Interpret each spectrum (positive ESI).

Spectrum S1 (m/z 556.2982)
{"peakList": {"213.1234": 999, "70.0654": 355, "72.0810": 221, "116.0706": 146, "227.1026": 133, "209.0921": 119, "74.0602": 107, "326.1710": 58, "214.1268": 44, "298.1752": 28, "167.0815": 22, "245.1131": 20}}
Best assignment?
Ion C25H42N5O9+, likely [M+H]+ of C25H41N5O9; structure open. Likely class: Polypeptides. RT = 1.7 min.
Possible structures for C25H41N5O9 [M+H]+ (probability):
20% CC(=O)NC(C(=O)NC(C(=O)NC(C(=O)N1CCCC1C(=O)N1CCCC1C(=O)O)C(C)C)C(C)O)C(C)O (in silico)
80% other
Peak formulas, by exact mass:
70.0654: C4H8N+
72.0810: C4H10N+
74.0602: C3H8NO+
116.0706: C5H10NO2+
209.0921: C10H13N2O3+
213.1234: C10H17N2O3+
227.1026: C10H15N2O4+
326.1710: C15H24N3O5+

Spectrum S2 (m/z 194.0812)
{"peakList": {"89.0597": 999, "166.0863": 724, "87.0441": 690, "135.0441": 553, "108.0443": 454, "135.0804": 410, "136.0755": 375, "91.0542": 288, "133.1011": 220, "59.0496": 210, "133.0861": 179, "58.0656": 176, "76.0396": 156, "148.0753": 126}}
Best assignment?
Ion formula C10H12NO3+; adduct and structure open. RT = 1.7 min.
Peak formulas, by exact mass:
58.0656: C3H8N+
59.0496: C3H7O+
76.0396: C2H6NO2+
87.0441: C4H7O2+
89.0597: C4H9O2+
91.0542: C7H7+
108.0443: C6H6NO+
135.0441: C8H7O2+
135.0804: C9H11O+
136.0755: C8H10NO+
148.0753: C9H10NO+
166.0863: C9H12NO2+

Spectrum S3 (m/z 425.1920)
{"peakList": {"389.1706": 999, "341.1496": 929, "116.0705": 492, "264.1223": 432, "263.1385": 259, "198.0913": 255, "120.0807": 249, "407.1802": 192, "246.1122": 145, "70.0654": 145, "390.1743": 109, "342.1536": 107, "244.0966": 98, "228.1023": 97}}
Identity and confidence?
Ion C20H29N2O8+, likely [M+H]+ of C20H28N2O8; structure open. RT = 1.7 min.
Possible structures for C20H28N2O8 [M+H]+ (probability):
13% O=C(CNC(Cc1ccccc1)C(=O)N1CCCC1C(=O)O)C(O)C(O)C(O)CO (in silico)
4% O=C(O)C1CCCN1C(=O)C(Cc1ccccc1)NCC1(O)OC(CO)C(O)C1O (in silico)
83% other
Peak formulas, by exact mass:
70.0654: C4H8N+
116.0705: C5H10NO2+
120.0807: C8H10N+
198.0913: C13H12NO+
228.1023: C14H14NO2+
244.0966: C14H14NO3+
246.1122: C14H16NO3+
263.1385: C14H19N2O3+
264.1223: C14H18NO4+
341.1496: C19H21N2O4+
389.1706: C20H25N2O6+
407.1802: C20H27N2O7+

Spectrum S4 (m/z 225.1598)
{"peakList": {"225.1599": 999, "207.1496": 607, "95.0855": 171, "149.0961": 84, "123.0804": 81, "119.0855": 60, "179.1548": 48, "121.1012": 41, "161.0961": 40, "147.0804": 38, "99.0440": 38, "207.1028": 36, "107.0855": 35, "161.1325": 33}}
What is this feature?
Ion C12H21N2O2+, likely [M+H]+ of C12H20N2O2; structure open. RT = 1.8 min.
Peak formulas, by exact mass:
95.0855: C7H11+
99.0440: C5H7O2+
107.0855: C8H11+
119.0855: C9H11+
121.1012: C9H13+
123.0804: C8H11O+
147.0804: C10H11O+
149.0961: C10H13O+
161.0961: C11H13O+
179.1548: C11H19N2+
207.1496: C12H19N2O+
225.1599: C12H21N2O2+ precursor

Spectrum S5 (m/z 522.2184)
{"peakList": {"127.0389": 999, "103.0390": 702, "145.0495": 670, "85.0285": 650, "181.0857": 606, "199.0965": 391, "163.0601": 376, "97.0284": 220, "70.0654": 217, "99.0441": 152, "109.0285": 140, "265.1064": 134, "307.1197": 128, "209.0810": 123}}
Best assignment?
Ion formula C22H36NO13+; adduct and structure open. RT = 1.8 min.
Peak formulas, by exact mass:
85.0285: C4H5O2+
97.0284: C5H5O2+
99.0441: C5H7O2+
103.0390: C4H7O3+
109.0285: C6H5O2+
127.0389: C6H7O3+
145.0495: C6H9O4+
163.0601: C6H11O5+
181.0857: C10H13O3+
199.0965: C10H15O4+
209.0810: C11H13O4+
265.1064: C14H17O5+

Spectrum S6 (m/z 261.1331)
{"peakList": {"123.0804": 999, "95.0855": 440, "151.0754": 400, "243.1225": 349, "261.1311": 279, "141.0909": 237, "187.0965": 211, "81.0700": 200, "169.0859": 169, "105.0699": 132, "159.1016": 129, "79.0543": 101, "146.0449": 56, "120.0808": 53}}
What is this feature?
Ion C12H21O6+, likely [M+H]+ of C12H20O6; structure open. RT = 1.8 min.
Peak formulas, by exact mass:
79.0543: C6H7+
81.0700: C6H9+
95.0855: C7H11+
105.0699: C8H9+
123.0804: C8H11O+
141.0909: C8H13O2+
151.0754: C9H11O2+
159.1016: C8H15O3+
169.0859: C9H13O3+
187.0965: C9H15O4+
243.1225: C12H19O5+
261.1311: C12H21O6+ precursor

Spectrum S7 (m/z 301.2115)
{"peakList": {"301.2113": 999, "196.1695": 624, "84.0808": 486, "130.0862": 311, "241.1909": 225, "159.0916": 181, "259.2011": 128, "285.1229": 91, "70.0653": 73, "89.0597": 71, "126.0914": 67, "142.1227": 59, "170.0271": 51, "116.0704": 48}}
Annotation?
Ion C15H29N2O4+, likely [M+H]+ of C15H28N2O4; structure open. RT = 1.8 min.
Possible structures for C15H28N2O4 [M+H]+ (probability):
15% CCCCCCC(=O)NCCCCC(NC(C)=O)C(=O)O (in silico)
3% CCCCCCC(=O)NC(CCCCNC(C)=O)C(=O)O (in silico)
82% other
Peak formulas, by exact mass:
70.0653: C4H8N+
84.0808: C5H10N+
116.0704: C5H10NO2+
126.0914: C7H12NO+
130.0862: C6H12NO2+
142.1227: C8H16NO+
159.0916: C10H11N2+
196.1695: C12H22NO+
241.1909: C13H25N2O2+
259.2011: C13H27N2O3+
301.2113: C15H29N2O4+ precursor

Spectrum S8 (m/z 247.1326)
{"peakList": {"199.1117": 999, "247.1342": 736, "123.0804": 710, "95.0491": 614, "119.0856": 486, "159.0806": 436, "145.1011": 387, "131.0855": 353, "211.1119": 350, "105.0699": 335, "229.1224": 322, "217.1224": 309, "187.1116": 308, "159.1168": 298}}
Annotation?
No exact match. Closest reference: Dihydroartemisinin, CC1CCC2C(C)C(O)OC3OC4(C)CCC1C32OO4 ([M+H-2H2O]+ 249.1485), shifted by -2.0157 (-H2). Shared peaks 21, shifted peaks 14. That gives C15H19O3+. The link is tentative. RT = 1.8 min.
Peak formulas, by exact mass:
95.0491: C6H7O+
105.0699: C8H9+
119.0856: C9H11+
123.0804: C8H11O+
131.0855: C10H11+
145.1011: C11H13+
159.0806: C11H11O+
159.1168: C12H15+
187.1116: C13H15O+
211.1119: C15H15O+
229.1224: C15H17O2+
247.1342: C15H19O3+ precursor

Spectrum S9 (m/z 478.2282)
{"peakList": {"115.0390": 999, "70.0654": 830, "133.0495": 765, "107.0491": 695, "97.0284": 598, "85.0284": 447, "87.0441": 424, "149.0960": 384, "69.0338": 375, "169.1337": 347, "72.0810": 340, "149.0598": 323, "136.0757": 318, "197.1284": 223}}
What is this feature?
Ion formula C21H36NO11+; adduct and structure open. Likely class: Fatty Acyls. RT = 1.9 min.
Peak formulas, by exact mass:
69.0338: C4H5O+
85.0284: C4H5O2+
87.0441: C4H7O2+
97.0284: C5H5O2+
107.0491: C7H7O+
115.0390: C5H7O3+
133.0495: C5H9O4+
149.0598: C9H9O2+
149.0960: C10H13O+

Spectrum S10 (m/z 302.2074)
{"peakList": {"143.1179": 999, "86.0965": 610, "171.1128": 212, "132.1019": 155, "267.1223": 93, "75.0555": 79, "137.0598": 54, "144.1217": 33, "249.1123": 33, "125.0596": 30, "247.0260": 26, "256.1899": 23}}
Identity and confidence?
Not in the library, but it fragments like ValylIsoleucine (CCC(C)C(NC(=O)C(N)C(C)C)C(=O)O) offset by +71.0371 = +C3H5NO. (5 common, 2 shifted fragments) So [M+H]+ of C14H27N3O4. The link is tentative. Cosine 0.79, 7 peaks. RT = 1.9 min.
Peak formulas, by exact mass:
86.0965: C5H12N+
132.1019: C6H14NO2+
143.1179: C7H15N2O+

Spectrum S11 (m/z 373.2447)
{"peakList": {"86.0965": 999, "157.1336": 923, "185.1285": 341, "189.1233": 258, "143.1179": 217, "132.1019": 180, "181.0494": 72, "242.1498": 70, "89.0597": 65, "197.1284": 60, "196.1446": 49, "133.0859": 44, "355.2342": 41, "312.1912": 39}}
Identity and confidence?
Ion C17H33N4O5+, likely [M+H]+ of C17H32N4O5; structure open. Likely class: Polypeptides. RT = 2.0 min.
Peak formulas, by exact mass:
86.0965: C5H12N+
132.1019: C6H14NO2+
143.1179: C7H15N2O+
157.1336: C8H17N2O+
181.0494: C9H9O4+
185.1285: C9H17N2O2+
189.1233: C8H17N2O3+
196.1446: C10H18N3O+
197.1284: C10H17N2O2+
242.1498: C11H20N3O3+
355.2342: C17H31N4O4+

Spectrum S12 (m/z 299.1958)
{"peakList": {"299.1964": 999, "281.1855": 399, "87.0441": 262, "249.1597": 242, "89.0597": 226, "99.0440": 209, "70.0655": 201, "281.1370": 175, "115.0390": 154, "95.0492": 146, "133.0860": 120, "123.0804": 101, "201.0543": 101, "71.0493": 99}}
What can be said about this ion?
Best ion formula, uncertain: C15H27N2O4+. RT = 2.0 min.
Peak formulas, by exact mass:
70.0655: C4H8N+
71.0493: C4H7O+
87.0441: C4H7O2+
95.0492: C6H7O+
99.0440: C5H7O2+
115.0390: C5H7O3+
123.0804: C8H11O+
249.1597: C14H21N2O2+
281.1855: C15H25N2O3+
299.1964: C15H27N2O4+ precursor

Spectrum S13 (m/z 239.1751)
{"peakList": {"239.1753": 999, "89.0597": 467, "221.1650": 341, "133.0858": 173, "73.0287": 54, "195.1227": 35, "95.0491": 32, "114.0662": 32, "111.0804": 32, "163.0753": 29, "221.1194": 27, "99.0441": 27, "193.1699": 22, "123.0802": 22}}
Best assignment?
Ion formula C13H23N2O2+; adduct and structure open. RT = 2.0 min.
Peak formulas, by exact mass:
73.0287: C3H5O2+
95.0491: C6H7O+
99.0441: C5H7O2+
111.0804: C7H11O+
123.0802: C8H11O+
193.1699: C12H21N2+
221.1650: C13H21N2O+
239.1753: C13H23N2O2+ precursor

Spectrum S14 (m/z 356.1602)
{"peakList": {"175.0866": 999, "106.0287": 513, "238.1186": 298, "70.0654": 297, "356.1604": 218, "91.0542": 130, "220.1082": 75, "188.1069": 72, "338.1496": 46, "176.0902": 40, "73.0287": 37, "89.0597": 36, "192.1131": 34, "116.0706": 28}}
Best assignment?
Ion C19H22N3O4+, likely [M+H]+ of C19H21N3O4; structure open. RT = 2.0 min.
Peak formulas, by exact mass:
70.0654: C4H8N+
91.0542: C7H7+
106.0287: C6H4NO+
175.0866: C10H11N2O+
188.1069: C12H14NO+
220.1082: C11H14N3O2+
238.1186: C11H16N3O3+
338.1496: C19H20N3O3+
356.1604: C19H22N3O4+ precursor

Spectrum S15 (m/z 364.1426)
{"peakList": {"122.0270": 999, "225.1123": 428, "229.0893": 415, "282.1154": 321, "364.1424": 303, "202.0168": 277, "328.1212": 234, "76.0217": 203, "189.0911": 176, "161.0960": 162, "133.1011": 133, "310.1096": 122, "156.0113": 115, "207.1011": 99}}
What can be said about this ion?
Ion C15H26NO7S+, likely [M+H]+ of C15H25NO7S; structure open. Likely class: Carboxylic acids and derivatives. RT = 2.0 min.
Peak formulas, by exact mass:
76.0217: C2H6NS+
122.0270: C3H8NO2S+
133.1011: C10H13+
156.0113: C6H6NO2S+
161.0960: C11H13O+
189.0911: C12H13O2+
202.0168: C7H8NO4S+
207.1011: C12H15O3+
225.1123: C12H17O4+
229.0893: C11H17O3S+
282.1154: C14H20NO3S+
310.1096: C15H20NO4S+
328.1212: C15H22NO5S+
364.1424: C15H26NO7S+ precursor

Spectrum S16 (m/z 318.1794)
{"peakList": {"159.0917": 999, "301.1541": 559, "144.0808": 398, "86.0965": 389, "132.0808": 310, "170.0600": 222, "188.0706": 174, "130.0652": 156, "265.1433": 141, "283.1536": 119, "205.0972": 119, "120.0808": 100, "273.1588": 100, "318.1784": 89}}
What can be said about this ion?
Ion C17H24N3O3+, likely [M+H]+ of C17H23N3O3; structure open. RT = 2.1 min.
Possible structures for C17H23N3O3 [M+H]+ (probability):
19% CC(C)CC(NC(=O)C(N)Cc1c[nH]c2ccccc12)C(=O)O
8% tryptophylisoleucine, CCC(C)C(NC(=O)C(N)Cc1c[nH]c2ccccc12)C(=O)O
73% other
Peak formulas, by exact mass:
86.0965: C5H12N+
120.0808: C8H10N+
130.0652: C9H8N+
132.0808: C9H10N+
144.0808: C10H10N+
159.0917: C10H11N2+
170.0600: C11H8NO+
188.0706: C11H10NO2+
205.0972: C11H13N2O2+
265.1433: C13H19N3O3+•
273.1588: C16H21N2O2+
301.1541: C17H21N2O3+
318.1784: C17H24N3O3+ precursor

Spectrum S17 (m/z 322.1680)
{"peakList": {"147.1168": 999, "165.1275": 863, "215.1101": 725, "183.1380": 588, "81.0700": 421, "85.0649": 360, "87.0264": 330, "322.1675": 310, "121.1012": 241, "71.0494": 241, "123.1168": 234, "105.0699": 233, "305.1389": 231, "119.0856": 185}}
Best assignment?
Ion C14H28NO5S+, likely [M+H]+ of C14H27NO5S; structure open. Likely class: Carboxylic acids and derivatives. RT = 2.1 min.
Peak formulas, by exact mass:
71.0494: C4H7O+
81.0700: C6H9+
85.0649: C5H9O+
87.0264: C4H7S+
105.0699: C8H9+
119.0856: C9H11+
121.1012: C9H13+
123.1168: C9H15+
147.1168: C11H15+
165.1275: C11H17O+
183.1380: C11H19O2+
215.1101: C11H19O2S+
322.1675: C14H28NO5S+ precursor

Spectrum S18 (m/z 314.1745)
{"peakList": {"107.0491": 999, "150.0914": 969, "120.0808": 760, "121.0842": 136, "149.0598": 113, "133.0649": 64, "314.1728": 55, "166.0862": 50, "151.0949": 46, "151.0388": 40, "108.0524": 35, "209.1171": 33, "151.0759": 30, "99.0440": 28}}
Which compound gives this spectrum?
Ion formula C19H24NO3+; adduct and structure open. RT = 2.1 min.
Peak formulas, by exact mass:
107.0491: C7H7O+
120.0808: C8H10N+
133.0649: C9H9O+
149.0598: C9H9O2+
150.0914: C9H12NO+
151.0388: C8H7O3+
166.0862: C9H12NO2+
314.1728: C19H24NO3+ precursor

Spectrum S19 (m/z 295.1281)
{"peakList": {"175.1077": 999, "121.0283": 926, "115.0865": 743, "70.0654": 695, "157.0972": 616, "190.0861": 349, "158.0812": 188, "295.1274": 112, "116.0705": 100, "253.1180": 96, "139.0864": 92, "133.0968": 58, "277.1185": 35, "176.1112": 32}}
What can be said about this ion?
Ion formula C14H19N2O5+; adduct and structure open. Likely class: Carboxylic acids and derivatives. RT = 2.2 min.
Peak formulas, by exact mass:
70.0654: C4H8N+
115.0865: C5H11N2O+
116.0705: C5H10NO2+
121.0283: C7H5O2+
133.0968: C5H13N2O2+
139.0864: C7H11N2O+
157.0972: C7H13N2O2+
158.0812: C7H12NO3+
175.1077: C7H15N2O3+
190.0861: C11H12NO2+
253.1180: C12H17N2O4+
295.1274: C14H19N2O5+ precursor

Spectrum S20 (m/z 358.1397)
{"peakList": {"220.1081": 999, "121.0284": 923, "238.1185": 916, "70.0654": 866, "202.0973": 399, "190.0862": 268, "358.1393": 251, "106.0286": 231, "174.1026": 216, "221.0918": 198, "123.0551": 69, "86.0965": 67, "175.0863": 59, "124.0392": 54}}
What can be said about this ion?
Ion C18H20N3O5+, likely [M+H]+ of C18H19N3O5; structure open. Likely class: Carboxylic acids and derivatives. RT = 2.2 min.
Peak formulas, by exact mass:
70.0654: C4H8N+
86.0965: C5H12N+
106.0286: C6H4NO+
121.0284: C7H5O2+
123.0551: C6H7N2O+
124.0392: C6H6NO2+
174.1026: C10H12N3+
175.0863: C10H11N2O+
190.0862: C11H12NO2+
202.0973: C11H12N3O+
220.1081: C11H14N3O2+
221.0918: C11H13N2O3+
238.1185: C11H16N3O3+
358.1393: C18H20N3O5+ precursor

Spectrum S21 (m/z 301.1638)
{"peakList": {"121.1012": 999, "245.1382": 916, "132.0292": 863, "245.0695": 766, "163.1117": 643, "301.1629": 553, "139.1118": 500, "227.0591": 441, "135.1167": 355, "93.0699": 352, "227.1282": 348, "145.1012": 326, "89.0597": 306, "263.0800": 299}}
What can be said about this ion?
Ion formula C15H25O6+; adduct and structure open. RT = 2.2 min.
Peak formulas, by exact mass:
89.0597: C4H9O2+
93.0699: C7H9+
121.1012: C9H13+
135.1167: C10H15+
139.1118: C9H15O+
145.1012: C11H13+
163.1117: C11H15O+
227.1282: C12H19O4+
245.1382: C12H21O5+
301.1629: C15H25O6+ precursor

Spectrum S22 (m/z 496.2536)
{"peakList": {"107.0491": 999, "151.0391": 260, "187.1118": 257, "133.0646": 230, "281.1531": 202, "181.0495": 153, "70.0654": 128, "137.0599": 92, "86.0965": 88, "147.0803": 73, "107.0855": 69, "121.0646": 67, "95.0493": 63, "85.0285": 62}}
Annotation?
Ion C25H38NO9+, likely [M+NH4]+ of C25H34O9; structure open. RT = 2.4 min.
Possible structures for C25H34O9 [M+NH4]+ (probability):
52% OCC1OC(OC(CCc2ccc(O)cc2)CC(O)CCc2ccc(O)cc2)C(O)C(O)C1O
6% OCC1OC(OC(CCc2ccc(O)cc2)C(O)CCCc2ccc(O)cc2)C(O)C(O)C1O
42% other
Peak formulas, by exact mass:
85.0285: C4H5O2+
95.0493: C6H7O+
107.0491: C7H7O+
107.0855: C8H11+
121.0646: C8H9O+
133.0646: C9H9O+
137.0599: C8H9O2+
147.0803: C10H11O+
151.0391: C8H7O3+
181.0495: C9H9O4+
187.1118: C13H15O+

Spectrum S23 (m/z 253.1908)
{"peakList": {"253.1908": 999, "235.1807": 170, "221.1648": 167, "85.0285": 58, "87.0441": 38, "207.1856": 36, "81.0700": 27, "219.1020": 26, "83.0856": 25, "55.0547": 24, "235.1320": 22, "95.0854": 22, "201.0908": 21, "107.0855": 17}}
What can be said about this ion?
Ion formula C14H25N2O2+; adduct and structure open. RT = 2.4 min.
Peak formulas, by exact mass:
55.0547: C4H7+
81.0700: C6H9+
83.0856: C6H11+
85.0285: C4H5O2+
87.0441: C4H7O2+
95.0854: C7H11+
107.0855: C8H11+
207.1856: C13H23N2+
221.1648: C13H21N2O+
235.1807: C14H23N2O+
253.1908: C14H25N2O2+ precursor

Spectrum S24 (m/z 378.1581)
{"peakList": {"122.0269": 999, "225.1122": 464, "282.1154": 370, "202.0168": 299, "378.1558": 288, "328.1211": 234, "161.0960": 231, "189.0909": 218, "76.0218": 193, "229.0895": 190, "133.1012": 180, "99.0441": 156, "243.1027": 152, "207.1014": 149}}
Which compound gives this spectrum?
Ion C16H28NO7S+, likely [M+H]+ of C16H27NO7S; structure open. Likely class: Carboxylic acids and derivatives. RT = 2.4 min.
Peak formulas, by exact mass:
76.0218: C2H6NS+
99.0441: C5H7O2+
122.0269: C3H8NO2S+
133.1012: C10H13+
161.0960: C11H13O+
189.0909: C12H13O2+
202.0168: C7H8NO4S+
207.1014: C12H15O3+
225.1122: C12H17O4+
229.0895: C11H17O3S+
243.1027: C15H15O3+
282.1154: C14H20NO3S+
328.1211: C15H22NO5S+
378.1558: C16H28NO7S+ precursor

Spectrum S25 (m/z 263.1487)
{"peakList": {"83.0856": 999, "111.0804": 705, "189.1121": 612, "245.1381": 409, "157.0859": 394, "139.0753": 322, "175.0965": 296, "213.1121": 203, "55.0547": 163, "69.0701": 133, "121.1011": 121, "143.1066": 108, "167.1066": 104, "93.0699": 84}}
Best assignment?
Ion C12H23O6+, likely [M+H]+ of C12H22O6; structure open. RT = 2.4 min.
Peak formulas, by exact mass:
55.0547: C4H7+
69.0701: C5H9+
83.0856: C6H11+
93.0699: C7H9+
111.0804: C7H11O+
121.1011: C9H13+
139.0753: C8H11O2+
143.1066: C8H15O2+
157.0859: C8H13O3+
167.1066: C10H15O2+
175.0965: C8H15O4+
189.1121: C9H17O4+
213.1121: C11H17O4+
245.1381: C12H21O5+

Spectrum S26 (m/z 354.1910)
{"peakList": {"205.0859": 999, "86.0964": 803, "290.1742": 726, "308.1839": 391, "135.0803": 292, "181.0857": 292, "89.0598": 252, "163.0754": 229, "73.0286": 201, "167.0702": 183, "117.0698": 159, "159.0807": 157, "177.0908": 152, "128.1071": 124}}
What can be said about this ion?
Ion C18H28NO6+, likely [M+H]+ of C18H27NO6; structure open. RT = 2.5 min.
Possible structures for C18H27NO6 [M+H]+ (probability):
47% CCC(C)C(NC(=O)CC1CCC(=O)C1CC=CCC(=O)O)C(=O)O
53% other
Peak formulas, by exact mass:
73.0286: C3H5O2+
86.0964: C5H12N+
89.0598: C4H9O2+
117.0698: C9H9+
128.1071: C7H14NO+
135.0803: C9H11O+
159.0807: C11H11O+
163.0754: C10H11O2+
167.0702: C9H11O3+
177.0908: C11H13O2+
181.0857: C10H13O3+
205.0859: C12H13O3+
290.1742: C17H24NO3+
308.1839: C17H26NO4+

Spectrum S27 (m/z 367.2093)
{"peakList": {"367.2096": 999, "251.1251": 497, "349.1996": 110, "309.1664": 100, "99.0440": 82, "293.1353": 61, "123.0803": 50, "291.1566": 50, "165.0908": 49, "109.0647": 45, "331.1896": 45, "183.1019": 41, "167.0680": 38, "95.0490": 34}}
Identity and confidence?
Ion C18H32NaO6+, likely [M+Na]+ of C18H32O6; structure open. Another ion of the same compound would help confirm this. RT = 2.5 min.
Peak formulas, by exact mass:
95.0490: C6H7O+
99.0440: C5H7O2+
109.0647: C7H9O+
123.0803: C8H11O+
165.0908: C10H13O2+
167.0680: C7H12NaO3+
183.1019: C10H15O3+
251.1251: C12H20NaO4+
291.1566: C15H24NaO4+
293.1353: C14H22NaO5+
309.1664: C15H26NaO5+
349.1996: C18H30NaO5+
367.2096: C18H32NaO6+ precursor

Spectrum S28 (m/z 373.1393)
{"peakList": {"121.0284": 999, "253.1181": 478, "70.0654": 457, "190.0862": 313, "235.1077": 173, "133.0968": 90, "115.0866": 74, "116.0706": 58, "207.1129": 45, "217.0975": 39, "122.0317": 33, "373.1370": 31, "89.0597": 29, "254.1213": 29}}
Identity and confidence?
Ion C19H21N2O6+, likely [M+H]+ of C19H20N2O6; structure open. Likely class: Benzene and substituted derivatives. RT = 2.6 min.
Possible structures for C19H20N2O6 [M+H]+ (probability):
27% 2,5-bis[(2-hydroxybenzoyl)amino]pentanoic acid, O=C(NCCCC(NC(=O)c1ccccc1O)C(=O)O)c1ccccc1O
4% 2,5-bis[(4-hydroxybenzoyl)amino]pentanoic acid, O=C(NCCCC(NC(=O)c1ccc(O)cc1)C(=O)O)c1ccc(O)cc1
69% other
Peak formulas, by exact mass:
70.0654: C4H8N+
115.0866: C5H11N2O+
116.0706: C5H10NO2+
121.0284: C7H5O2+
133.0968: C5H13N2O2+
190.0862: C11H12NO2+
207.1129: C11H15N2O2+
235.1077: C12H15N2O3+
253.1181: C12H17N2O4+
373.1370: C19H21N2O6+ precursor

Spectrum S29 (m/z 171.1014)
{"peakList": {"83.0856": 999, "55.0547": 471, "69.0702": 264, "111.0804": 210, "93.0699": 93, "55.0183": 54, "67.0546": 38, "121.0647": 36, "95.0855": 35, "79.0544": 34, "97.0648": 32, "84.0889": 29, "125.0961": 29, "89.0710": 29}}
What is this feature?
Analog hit: Suberic acid | O=C(O)CCCCCCC(=O)O | [M+H-H2O]+ | delta +14.0157 | +CH2. (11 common, 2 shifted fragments) That gives C9H15O3+. Suggests one more CH2 (methylated form or homolog). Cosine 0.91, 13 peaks. RT = 2.6 min.
Peak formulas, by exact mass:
55.0183: C3H3O+
55.0547: C4H7+
67.0546: C5H7+
69.0702: C5H9+
79.0544: C6H7+
83.0856: C6H11+
93.0699: C7H9+
95.0855: C7H11+
97.0648: C6H9O+
111.0804: C7H11O+
121.0647: C8H9O+
125.0961: C8H13O+

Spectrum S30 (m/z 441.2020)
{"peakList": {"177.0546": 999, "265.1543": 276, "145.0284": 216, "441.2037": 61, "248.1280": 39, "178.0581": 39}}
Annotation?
[M+H]+ of Diferuloyl putrescine (C24H28N2O6); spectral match. COc1cc(C=CC(=O)NCCCCNC(=O)C=Cc2ccc(O)c(OC)c2)ccc1O. RT = 2.6 min.
Peak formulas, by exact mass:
145.0284: C9H5O2+
177.0546: C10H9O3+ feruloyl acylium
248.1280: C14H18NO3+ (*CCCCNC(=O)C=Cc1ccc(O)c(OC)c1)
265.1543: C14H21N2O3+ (*NCCCCNC(=O)C=Cc1ccc(O)c(OC)c1)
441.2037: C24H29N2O6+ precursor

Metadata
Source given for the study: environmental samples
Acquired on: Q Exactive
Preparation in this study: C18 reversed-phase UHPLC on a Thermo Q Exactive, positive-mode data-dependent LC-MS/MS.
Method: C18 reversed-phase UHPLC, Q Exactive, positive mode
Project: EMP 500 Metabolomics
MassIVE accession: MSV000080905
